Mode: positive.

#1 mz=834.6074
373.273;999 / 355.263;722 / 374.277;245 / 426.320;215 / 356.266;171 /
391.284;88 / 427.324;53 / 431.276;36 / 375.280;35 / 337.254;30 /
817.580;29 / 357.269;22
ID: The ion is C48H84NO10+. RT 5.2 min.
Peaks: 355.263 C24H35O2+; 373.273 C24H37O3+; 391.284 C24H39O4+; 426.320 C24H44NO5+

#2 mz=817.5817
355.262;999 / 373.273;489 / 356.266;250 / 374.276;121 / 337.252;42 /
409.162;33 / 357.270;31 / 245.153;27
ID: The ion is C48H81O10+. RT 5.2 min.
Peaks: 337.252 C24H33O+; 355.262 C24H35O2+; 373.273 C24H37O3+

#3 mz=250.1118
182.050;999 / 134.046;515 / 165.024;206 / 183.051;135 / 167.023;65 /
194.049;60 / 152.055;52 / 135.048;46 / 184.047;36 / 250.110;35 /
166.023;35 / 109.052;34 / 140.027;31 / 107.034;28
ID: Ion C11H16N5S+, likely [M+H]+ of C11H15N5S; structure open. RT 4.4 min.
Peaks: 134.046 C5H4N5+; 165.024 C6H5N4S+ (loss of C5H11N); 182.050 C6H8N5S+ (loss of C5H8); 194.049 C7H8N5S+ (loss of C4H8); 250.110 precursor
Structure candidates for C11H15N5S [M+H]+, most likely first: N-(3-methylbut-2-enyl)-2-methylsulfanyl-7H-purin-6-amine, CSc1nc(NCC=C(C)C)c2[nH]cnc2n1 0.34; something else 0.66

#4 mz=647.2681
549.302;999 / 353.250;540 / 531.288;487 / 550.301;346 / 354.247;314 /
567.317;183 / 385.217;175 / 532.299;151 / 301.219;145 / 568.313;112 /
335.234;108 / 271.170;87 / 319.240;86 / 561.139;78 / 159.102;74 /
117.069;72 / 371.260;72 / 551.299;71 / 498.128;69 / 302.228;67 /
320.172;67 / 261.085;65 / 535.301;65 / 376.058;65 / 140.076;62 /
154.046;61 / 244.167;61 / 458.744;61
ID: No annotation. RT 4.6 min.

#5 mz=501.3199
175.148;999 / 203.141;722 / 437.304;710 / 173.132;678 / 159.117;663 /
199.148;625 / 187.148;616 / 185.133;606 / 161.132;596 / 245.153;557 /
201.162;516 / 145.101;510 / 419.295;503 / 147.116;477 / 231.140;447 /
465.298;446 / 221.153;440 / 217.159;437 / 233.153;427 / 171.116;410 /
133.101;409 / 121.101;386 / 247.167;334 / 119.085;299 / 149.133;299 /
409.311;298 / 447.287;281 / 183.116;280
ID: The ion is C30H45O6+. RT 5.7 min.
Peaks: 119.085 C9H11+; 121.101 C9H13+; 133.101 C10H13+; 145.101 C11H13+; 149.133 C11H17+; 159.117 C12H15+; 161.132 C12H17+; 171.116 C13H15+; 173.132 C13H17+; 175.148 C13H19+; 185.133 C14H17+; 187.148 C14H19+; 199.148 C15H19+; 217.159 C15H21O+; 221.153 C14H21O2+; 233.153 C15H21O2+; 245.153 C16H21O2+; 409.311 C28H41O2+ (loss of C2H4O4); 419.295 C29H39O2+ (loss of CH6O4); 437.304 C29H41O3+ (loss of CH2O2 + H2O); 465.298 C30H41O4+ (loss of 2 H2O)

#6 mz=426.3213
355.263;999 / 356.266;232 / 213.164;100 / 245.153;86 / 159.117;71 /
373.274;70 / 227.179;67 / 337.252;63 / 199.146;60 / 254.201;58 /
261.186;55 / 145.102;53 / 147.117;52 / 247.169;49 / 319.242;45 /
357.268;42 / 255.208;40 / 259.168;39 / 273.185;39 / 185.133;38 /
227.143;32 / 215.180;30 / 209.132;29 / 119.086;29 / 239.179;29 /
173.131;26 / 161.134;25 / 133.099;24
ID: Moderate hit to cholic acid, OC1CCC2(C)C(C1)CC(O)C1C2CC(O)C2(C)C(C(C)CCC(=O)O)CCC12; C24H40O5 as [M+NH4]+. The formula is firmer than the structure. Co-elutes with scan 1, which gives this ion as a fragment: possibly formed in the source. RT 5.2 min.
Peaks: 119.086 C9H11+; 145.102 C11H13+; 147.117 C11H15+; 159.117 C12H15+; 185.133 C14H17+; 213.164 C16H21+; 215.180 C16H23+; 227.143 C16H19O+; 227.179 C17H23+; 337.252 C24H33O+ (loss of H11NO4); 355.263 C24H35O2+ (loss of H9NO3); 373.274 C24H37O3+ (loss of 2 H2O + NH3)

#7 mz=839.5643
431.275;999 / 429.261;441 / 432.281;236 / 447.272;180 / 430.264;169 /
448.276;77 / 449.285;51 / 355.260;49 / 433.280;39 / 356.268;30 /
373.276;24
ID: The ion is C48H80NaO10+. RT 4.9 min.
Peaks: 355.260 C22H36NaO2+; 429.261 C24H38NaO5+; 447.272 C24H40NaO6+; 449.285 C33H37O+

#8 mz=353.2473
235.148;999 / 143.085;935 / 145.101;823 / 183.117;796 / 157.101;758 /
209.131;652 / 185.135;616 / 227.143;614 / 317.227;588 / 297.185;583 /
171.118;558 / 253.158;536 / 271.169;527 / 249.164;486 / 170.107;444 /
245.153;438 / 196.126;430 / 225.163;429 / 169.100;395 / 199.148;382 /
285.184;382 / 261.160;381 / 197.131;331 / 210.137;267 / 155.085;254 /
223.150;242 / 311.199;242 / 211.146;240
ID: The ion is C24H33O2+. Class: Steroids and steroid derivatives. May be an in-source fragment. RT 4.9 min.
Peaks: 143.085 C11H11+; 145.101 C11H13+; 157.101 C12H13+; 183.117 C14H15+; 199.148 C15H19+; 227.143 C16H19O+; 235.148 C18H19+; 249.164 C19H21+; 253.158 C18H21O+; 271.169 C18H23O2+ (loss of C6H10); 285.184 C19H25O2+ (loss of C5H8); 297.185 C20H25O2+ (loss of C4H8); 311.199 C21H27O2+ (loss of C3H6); 317.227 C24H29+ (loss of 2 H2O)

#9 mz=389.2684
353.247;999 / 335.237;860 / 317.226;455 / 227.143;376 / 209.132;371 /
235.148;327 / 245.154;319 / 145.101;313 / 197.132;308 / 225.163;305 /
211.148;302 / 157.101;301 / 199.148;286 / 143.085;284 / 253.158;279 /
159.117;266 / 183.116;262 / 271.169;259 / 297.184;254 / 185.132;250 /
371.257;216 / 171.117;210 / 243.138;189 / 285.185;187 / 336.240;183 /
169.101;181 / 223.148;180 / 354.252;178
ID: The ion is C24H37O4+. May be an in-source fragment. RT 4.9 min.
Peaks: 143.085 C11H11+; 145.101 C11H13+; 157.101 C12H13+; 159.117 C12H15+; 169.101 C13H13+; 171.117 C13H15+; 183.116 C14H15+; 185.132 C14H17+; 197.132 C15H17+; 199.148 C15H19+; 209.132 C16H17+; 211.148 C16H19+; 225.163 C17H21+; 227.143 C16H19O+; 243.138 C16H19O2+; 245.154 C16H21O2+; 271.169 C18H23O2+; 285.185 C19H25O2+; 317.226 C24H29+ (loss of H8O4); 335.237 C24H31O+ (loss of 3 H2O); 353.247 C24H33O2+ (loss of 2 H2O); 371.257 C24H35O3+ (loss of H2O)

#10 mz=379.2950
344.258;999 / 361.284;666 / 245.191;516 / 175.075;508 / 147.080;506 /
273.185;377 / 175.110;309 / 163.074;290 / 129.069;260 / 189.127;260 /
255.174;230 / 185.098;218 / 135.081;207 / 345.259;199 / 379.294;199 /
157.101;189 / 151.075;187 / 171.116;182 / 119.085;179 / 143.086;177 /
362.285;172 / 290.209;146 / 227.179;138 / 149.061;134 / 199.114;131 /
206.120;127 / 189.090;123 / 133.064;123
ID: Ion formula probably C22H39N2O3+. RT 4.8 min.
Peaks: 119.085 C9H11+; 129.069 C10H9+; 133.064 C9H9O+; 135.081 C9H11O+; 143.086 C11H11+; 147.080 C10H11O+; 151.075 C9H11O2+; 157.101 C12H13+; 163.074 C10H11O2+; 175.075 C11H11O2+; 189.090 C12H13O2+; 189.127 C13H17O+; 245.191 C17H25O+; 344.258 C22H34NO2+ (loss of H2O + NH3); 361.284 C22H37N2O2+ (loss of H2O); 379.294 precursor

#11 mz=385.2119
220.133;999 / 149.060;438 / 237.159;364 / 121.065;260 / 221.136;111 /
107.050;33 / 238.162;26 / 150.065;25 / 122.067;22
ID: The ion is C22H29N2O4+. RT 3.8 min.
Peaks: 121.065 C8H9O+; 149.060 C9H9O2+; 220.133 C13H18NO2+

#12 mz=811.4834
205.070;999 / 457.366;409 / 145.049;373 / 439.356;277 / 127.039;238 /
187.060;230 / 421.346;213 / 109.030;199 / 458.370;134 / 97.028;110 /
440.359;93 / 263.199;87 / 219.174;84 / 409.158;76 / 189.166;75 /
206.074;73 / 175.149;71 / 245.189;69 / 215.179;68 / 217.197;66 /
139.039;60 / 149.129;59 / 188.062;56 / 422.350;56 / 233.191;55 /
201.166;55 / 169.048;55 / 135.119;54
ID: Ion C43H71O14+, likely [M+H]+ of C43H70O14; structure open. Class: Prenol lipids. RT 5.5 min.
Peaks: 97.028 C5H5O2+; 127.039 C6H7O3+; 139.039 C7H7O3+; 145.049 C6H9O4+; 187.060 C8H11O5+; 205.070 C8H13O6+; 215.179 C16H23+; 219.174 C15H23O+; 409.158 C31H21O+; 421.346 C30H45O+; 439.356 C30H47O2+

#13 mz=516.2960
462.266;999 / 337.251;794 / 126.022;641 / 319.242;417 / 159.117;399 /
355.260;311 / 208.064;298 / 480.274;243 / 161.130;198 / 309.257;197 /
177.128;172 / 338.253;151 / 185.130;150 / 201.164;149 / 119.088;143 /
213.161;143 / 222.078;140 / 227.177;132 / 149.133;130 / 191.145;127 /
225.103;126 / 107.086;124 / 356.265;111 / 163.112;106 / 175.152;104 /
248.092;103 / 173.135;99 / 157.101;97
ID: Ion C26H46NO7S+, likely [M+H]+ of C26H45NO7S; structure open. RT 4.1 min.
Peaks: 107.086 C8H11+; 126.022 C2H8NO3S+; 149.133 C11H17+; 157.101 C12H13+; 159.117 C12H15+; 163.112 C11H15O+; 175.152 C10H23S+; 177.128 C12H17O+; 201.164 C15H21+; 208.064 C7H14NO4S+; 248.092 C13H14NO4+; 309.257 C23H33+; 319.242 C24H31+; 337.251 C24H33O+; 462.266 C26H40NO4S+ (loss of 3 H2O)
Structure candidates for C26H45NO7S [M+H]+, most likely first: taurohyocholic acid, CC(CCC(=O)NCCS(=O)(=O)O)C1CCC2C3C(O)C(O)C4CC(O)CCC4(C)C3CCC12C 0.30; CC(CCC(=O)NCCS(=O)(=O)O)C1CCC2C3(O)CCC4CC(O)CCC4(C)C3CC(O)C12C 0.05; CC(CCC(=O)NCCS(=O)(=O)O)C1CCC2C3CC(O)C4CC(O)CCC4(C)C3CC(O)C12C 0.03; something else 0.62

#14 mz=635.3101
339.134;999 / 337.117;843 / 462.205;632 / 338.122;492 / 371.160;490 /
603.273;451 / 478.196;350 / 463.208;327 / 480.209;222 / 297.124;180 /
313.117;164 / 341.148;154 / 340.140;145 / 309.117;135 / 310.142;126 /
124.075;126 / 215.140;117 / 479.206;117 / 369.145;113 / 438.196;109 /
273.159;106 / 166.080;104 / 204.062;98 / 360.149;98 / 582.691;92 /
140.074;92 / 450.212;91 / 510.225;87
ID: Ion C34H43N4O8+, likely [M+H]+ of C34H42N4O8; structure open. RT 4.3 min.
Peaks: 204.062 C6H10N3O5+; 273.159 C16H21N2O2+; 297.124 C17H17N2O3+; 313.117 C17H17N2O4+; 337.117 C19H17N2O4+; 339.134 C19H19N2O4+; 340.140 C16H22NO7+; 341.148 C16H23NO7+•; 369.145 C20H21N2O5+; 371.160 C20H23N2O5+; 450.212 C23H32NO8+; 462.205 C31H28NO3+; 463.208 C23H31N2O8+; 478.196 C26H28N3O6+; 479.206 C28H31O7+
Structure candidates for C34H42N4O8 [M+H]+, most likely first: CCC1=C(C)C(Cc2[nH]c(C3c4[nH]c(CC5NC(=O)C(C)=C5CCO)c(C)c4C(=O)C3C(=O)OC)c(CCC(=O)O)c2C)NC1=O (in silico) 0.21; something else 0.79

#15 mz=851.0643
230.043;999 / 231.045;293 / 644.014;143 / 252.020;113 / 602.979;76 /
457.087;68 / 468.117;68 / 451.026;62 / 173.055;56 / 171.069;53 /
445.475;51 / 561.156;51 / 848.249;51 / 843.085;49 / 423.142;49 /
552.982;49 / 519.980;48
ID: No annotation. RT 1.5 min.

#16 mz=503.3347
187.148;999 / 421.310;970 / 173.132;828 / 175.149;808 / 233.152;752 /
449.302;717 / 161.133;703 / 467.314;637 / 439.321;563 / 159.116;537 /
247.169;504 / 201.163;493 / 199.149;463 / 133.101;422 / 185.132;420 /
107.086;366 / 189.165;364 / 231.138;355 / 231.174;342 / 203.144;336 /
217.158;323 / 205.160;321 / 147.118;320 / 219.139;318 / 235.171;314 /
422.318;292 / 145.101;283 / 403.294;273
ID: [M+H]+ of C30H46O6. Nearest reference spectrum ilexgeninA, O=C(O)C1(C)C(O)CCC2(C)C1CCC1(C)C2CC=C2C3C(C(=O)O)(CCC(C)C3(C)O)CCC21C; the fit is partial, so an isomer is as likely. RT 5.4 min.
Peaks: 107.086 C8H11+; 133.101 C10H13+; 145.101 C11H13+; 147.118 C11H15+; 159.116 C12H15+; 161.133 C12H17+; 173.132 C13H17+; 175.149 C13H19+; 185.132 C14H17+; 187.148 C14H19+; 189.165 C14H21+; 199.149 C15H19+; 201.163 C15H21+; 219.139 C14H19O2+; 247.169 C16H23O2+; 421.310 C29H41O2+ (loss of CH6O4); 422.318 C29H42O2+•; 439.321 C29H43O3+ (loss of CH2O2 + H2O); 467.314 C30H43O4+ (loss of 2 H2O)

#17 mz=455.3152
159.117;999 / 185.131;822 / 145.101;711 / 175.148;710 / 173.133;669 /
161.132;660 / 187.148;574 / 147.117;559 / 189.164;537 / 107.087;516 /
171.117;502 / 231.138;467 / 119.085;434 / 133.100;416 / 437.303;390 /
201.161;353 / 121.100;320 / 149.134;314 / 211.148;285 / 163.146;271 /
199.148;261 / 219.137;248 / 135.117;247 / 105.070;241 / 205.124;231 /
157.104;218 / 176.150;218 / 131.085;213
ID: The ion is C29H43O4+. RT 5.7 min.
Peaks: 105.070 C8H9+; 119.085 C9H11+; 131.085 C10H11+; 135.117 C10H15+; 145.101 C11H13+; 147.117 C11H15+; 159.117 C12H15+; 161.132 C12H17+; 171.117 C13H15+; 173.133 C13H17+; 175.148 C13H19+; 187.148 C14H19+; 189.164 C14H21+; 199.148 C15H19+; 211.148 C16H19+; 219.137 C14H19O2+; 231.138 C15H19O2+

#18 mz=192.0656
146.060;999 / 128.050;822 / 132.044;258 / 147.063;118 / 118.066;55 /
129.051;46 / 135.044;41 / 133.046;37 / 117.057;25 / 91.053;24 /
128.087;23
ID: C10H9NO3, seen as [M+H]+. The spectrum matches (2-oxo-2,3-dihydro-1H-indol-3-yl)acetic acid, OC1=Nc2ccccc2C1CC(=O)O (MSI level 2). RT 2.4 min.
Peaks: 91.053 C7H7+ benzyl/tropylium; 118.066 C8H8N+ (loss of C2H2O3); 128.050 C9H6N+ (loss of CH2O2 + H2O); 132.044 C8H6NO+ (loss of C2H4O2); 146.060 C9H8NO+ (loss of CH2O2)

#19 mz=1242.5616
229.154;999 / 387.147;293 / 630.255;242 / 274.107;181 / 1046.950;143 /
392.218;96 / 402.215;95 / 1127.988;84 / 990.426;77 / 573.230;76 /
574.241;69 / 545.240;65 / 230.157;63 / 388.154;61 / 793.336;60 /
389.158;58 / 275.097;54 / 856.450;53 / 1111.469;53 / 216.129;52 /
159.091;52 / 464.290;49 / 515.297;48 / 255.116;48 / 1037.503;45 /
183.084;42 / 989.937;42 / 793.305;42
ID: Unknown. RT 4.3 min.

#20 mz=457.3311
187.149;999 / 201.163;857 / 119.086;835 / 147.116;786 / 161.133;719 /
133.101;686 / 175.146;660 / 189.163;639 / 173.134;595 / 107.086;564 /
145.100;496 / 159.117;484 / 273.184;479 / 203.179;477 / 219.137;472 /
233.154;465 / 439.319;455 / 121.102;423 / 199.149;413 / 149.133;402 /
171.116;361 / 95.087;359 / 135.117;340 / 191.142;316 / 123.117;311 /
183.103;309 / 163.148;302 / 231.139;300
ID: The ion is C29H45O4+. RT 5.4 min.
Peaks: 107.086 C8H11+; 119.086 C9H11+; 123.117 C9H15+; 133.101 C10H13+; 135.117 C10H15+; 147.116 C11H15+; 149.133 C11H17+; 159.117 C12H15+; 161.133 C12H17+; 163.148 C12H19+; 187.149 C14H19+; 189.163 C14H21+; 191.142 C13H19O+; 203.179 C15H23+; 219.137 C14H19O2+; 233.154 C15H21O2+; 273.184 C18H25O2+; 439.319 C29H43O3+ (loss of H2O)

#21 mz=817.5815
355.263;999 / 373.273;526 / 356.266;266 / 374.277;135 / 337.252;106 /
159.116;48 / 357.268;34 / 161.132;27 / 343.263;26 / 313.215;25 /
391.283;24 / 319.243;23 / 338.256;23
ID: The ion is C48H81O10+. RT 4.8 min.
Peaks: 159.116 C12H15+; 337.252 C24H33O+; 355.263 C24H35O2+; 373.273 C24H37O3+
Structure candidates for C24H40O5 [2M+H]+, most likely first: cholic acid, CC(CCC(=O)O)C1CCC2C3C(O)CC4CC(O)CCC4(C)C3CC(O)C12C 0.30; something else 0.70

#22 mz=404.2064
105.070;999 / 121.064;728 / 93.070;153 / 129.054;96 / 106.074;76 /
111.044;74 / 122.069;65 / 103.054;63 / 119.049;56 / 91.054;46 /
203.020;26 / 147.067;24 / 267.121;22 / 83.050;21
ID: Ion C22H30NO6+, likely [M+NH4]+ of C22H26O6; structure open. RT 5.3 min.
Peaks: 91.054 C7H7+; 93.070 C7H9+; 103.054 C8H7+; 105.070 C8H9+; 111.044 C6H7O2+; 119.049 C8H7O+; 121.064 C8H9O+; 129.054 C6H9O3+
Structure candidates for C22H26O6 [M+NH4]+, most likely first: Cc1ccc(C2OC3COC(c4ccc(C)cc4)OC3C(C(O)CO)O2)cc1 0.46; Cc1ccc(C2OCC(C(O)C(O)C3COC(c4ccc(C)cc4)O3)O2)cc1 0.08; Cc1ccccc1C1OC2COC(c3ccccc3C)OC2C(C(O)CO)O1 0.05; Cc1ccc(C2OCC(C3OC(c4ccc(C)cc4)OC3C(O)CO)O2)cc1 0.05; something else 0.36

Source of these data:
Organism: Mus musculus
Instrument: impact
Method: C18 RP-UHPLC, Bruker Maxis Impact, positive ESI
Material: caecum tissue
Extract: methanol-water (1:1)
Health: healthy
Project: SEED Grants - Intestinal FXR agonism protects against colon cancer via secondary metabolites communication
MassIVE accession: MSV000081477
